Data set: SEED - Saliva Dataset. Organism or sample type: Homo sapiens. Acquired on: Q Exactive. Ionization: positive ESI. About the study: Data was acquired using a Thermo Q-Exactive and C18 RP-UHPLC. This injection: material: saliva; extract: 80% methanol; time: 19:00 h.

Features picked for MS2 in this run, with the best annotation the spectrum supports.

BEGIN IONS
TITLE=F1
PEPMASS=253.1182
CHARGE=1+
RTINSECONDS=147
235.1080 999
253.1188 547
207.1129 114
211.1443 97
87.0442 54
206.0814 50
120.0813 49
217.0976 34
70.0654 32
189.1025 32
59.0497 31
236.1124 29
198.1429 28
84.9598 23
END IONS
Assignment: C12H17N2O4+; most likely C12H16N2O4 as [M+H]+. No structure assigned. (p = 0.94).
Ranked candidates for C12H16N2O4 [M+H]+: 0.32 3-ethyl-2,5-pyrazinedipropanoic acid, CCc1nc(CCC(=O)O)cnc1CCC(=O)O | 0.13 Cc1nc(CCC(=O)O)c(C)nc1CCC(=O)O | 0.05 OCC1Cc2nc3c(nc2CO1)C(CO)OCC3 | 0.50 none of these
Assigned peaks: 87.0442 C4H7O2+ | 120.0813 C8H10N+ | 206.0814 C11H12NO3+ (loss of CH5NO) | 207.1129 C11H15N2O2+ (loss of CH2O2) | 235.1080 C12H15N2O3+ (loss of H2O) | 253.1188 C12H17N2O4+ (precursor)

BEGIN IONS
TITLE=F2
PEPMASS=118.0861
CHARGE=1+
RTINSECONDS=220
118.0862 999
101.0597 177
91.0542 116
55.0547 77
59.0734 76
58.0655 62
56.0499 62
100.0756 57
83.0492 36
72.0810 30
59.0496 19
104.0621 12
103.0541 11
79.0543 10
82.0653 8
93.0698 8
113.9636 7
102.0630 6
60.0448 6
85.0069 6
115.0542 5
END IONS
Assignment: The ion is C5H12NO2+. Class: Fatty Acyls. (p = 1.00).
Assigned peaks: 55.0547 C4H7+ (loss of CH5NO2) | 56.0499 C3H6N+ (loss of C2H6O2) | 58.0655 C3H8N+ (loss of C2H4O2) | 59.0496 C3H7O+ (loss of C2H5NO) | 72.0810 C4H10N+ (loss of CH2O2) | 82.0653 C5H8N+ (loss of 2 H2O) | 83.0492 C5H7O+ (loss of H2O + NH3) | 100.0756 C5H10NO+ (loss of H2O) | 101.0597 C5H9O2+ (loss of NH3) | 118.0862 C5H12NO2+ (precursor)

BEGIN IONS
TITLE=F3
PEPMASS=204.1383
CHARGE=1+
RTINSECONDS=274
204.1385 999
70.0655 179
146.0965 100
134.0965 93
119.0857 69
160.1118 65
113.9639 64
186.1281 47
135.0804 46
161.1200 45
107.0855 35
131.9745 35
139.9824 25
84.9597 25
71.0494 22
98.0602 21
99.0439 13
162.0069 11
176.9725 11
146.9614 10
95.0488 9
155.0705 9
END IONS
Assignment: The ion is C13H18NO+. (p = 1.00).
Assigned peaks: 70.0655 C4H8N+ | 71.0494 C4H7O+ | 95.0488 C6H7O+ | 98.0602 C5H8NO+ | 107.0855 C8H11+ (loss of C5H7NO) | 119.0857 C9H11+ (loss of C4H7NO) | 134.0965 C9H12N+ (loss of C4H6O) | 135.0804 C9H11O+ (loss of C4H7N) | 146.0965 C10H12N+ (loss of C3H6O) | 160.1118 C11H14N+ (loss of C2H4O) | 161.1200 C11H15N+• | 186.1281 C13H16N+ (loss of H2O) | 204.1385 C13H18NO+ (precursor)

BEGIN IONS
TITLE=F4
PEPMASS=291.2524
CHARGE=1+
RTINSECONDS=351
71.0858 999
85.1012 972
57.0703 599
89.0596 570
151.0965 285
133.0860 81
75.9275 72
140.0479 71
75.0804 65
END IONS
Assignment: The ion is C16H35O4+. Class: Organooxygen compounds. (p = 1.00).
Assigned peaks: 57.0703 C4H9+ | 71.0858 C5H11+ | 75.0804 C4H11O+ | 85.1012 C6H13+ | 151.0965 C6H15O4+

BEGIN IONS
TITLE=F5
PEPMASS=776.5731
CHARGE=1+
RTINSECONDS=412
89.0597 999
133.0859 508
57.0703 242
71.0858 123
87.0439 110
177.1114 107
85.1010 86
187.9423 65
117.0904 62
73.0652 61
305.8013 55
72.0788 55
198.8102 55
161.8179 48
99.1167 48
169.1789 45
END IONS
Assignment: C38H82NO14+; most likely C38H78O14 as [M+NH4]+. No structure assigned. Class: Organooxygen compounds. (p = 0.91).
Ranked candidates for C38H78O14 [M+NH4]+: 0.47 CCCCCCCCCCCCOCCOCCOCCOCCOCCOCCOCCOCCOCCOCCOCCOCCOCCO | 0.53 none of these
Assigned peaks: 57.0703 C4H9+ | 71.0858 C5H11+ | 73.0652 C4H9O+ | 85.1010 C6H13+ | 87.0439 C4H7O2+ | 89.0597 C4H9O2+ | 99.1167 C7H15+ | 117.0904 C6H13O2+ | 133.0859 C6H13O3+ | 177.1114 C8H17O4+

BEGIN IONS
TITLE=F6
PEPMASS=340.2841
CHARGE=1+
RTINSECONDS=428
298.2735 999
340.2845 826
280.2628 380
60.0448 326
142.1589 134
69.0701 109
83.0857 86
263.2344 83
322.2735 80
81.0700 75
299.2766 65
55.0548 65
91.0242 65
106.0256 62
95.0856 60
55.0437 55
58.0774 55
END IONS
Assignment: The ion is C20H38NO3+. (p = 1.00).
Assigned peaks: 55.0548 C4H7+ | 60.0448 C2H6NO+ | 69.0701 C5H9+ | 81.0700 C6H9+ | 83.0857 C6H11+ | 95.0856 C7H11+ | 142.1589 C9H20N+ | 280.2628 C18H34NO+ (loss of C2H4O2) | 298.2735 C18H36NO2+ (loss of C2H2O) | 322.2735 C20H36NO2+ (loss of H2O) | 340.2845 C20H38NO3+ (precursor)

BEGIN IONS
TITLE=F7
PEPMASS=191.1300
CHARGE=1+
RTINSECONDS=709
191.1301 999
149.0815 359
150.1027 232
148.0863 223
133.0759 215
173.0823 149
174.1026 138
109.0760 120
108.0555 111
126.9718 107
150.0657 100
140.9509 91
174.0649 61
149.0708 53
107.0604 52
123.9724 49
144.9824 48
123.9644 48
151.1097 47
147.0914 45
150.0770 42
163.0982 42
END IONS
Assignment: The ion is C10H15N4+. (p = 0.99).
Assigned peaks: 107.0604 C6H7N2+ (loss of C4H8N2) | 108.0555 C5H6N3+ (loss of C5H9N) | 109.0760 C6H9N2+ (loss of C4H6N2) | 133.0759 C8H9N2+ (loss of C2H6N2) | 147.0914 C9H11N2+ (loss of CH4N2) | 148.0863 C8H10N3+ (loss of C2H5N) | 149.0815 C7H9N4+ (loss of C3H6) | 150.1027 C8H12N3+ (loss of C2H3N) | 151.1097 C8H13N3+• | 163.0982 C8H11N4+ (loss of C2H4) | 174.1026 C10H12N3+ (loss of NH3) | 191.1301 C10H15N4+ (precursor)
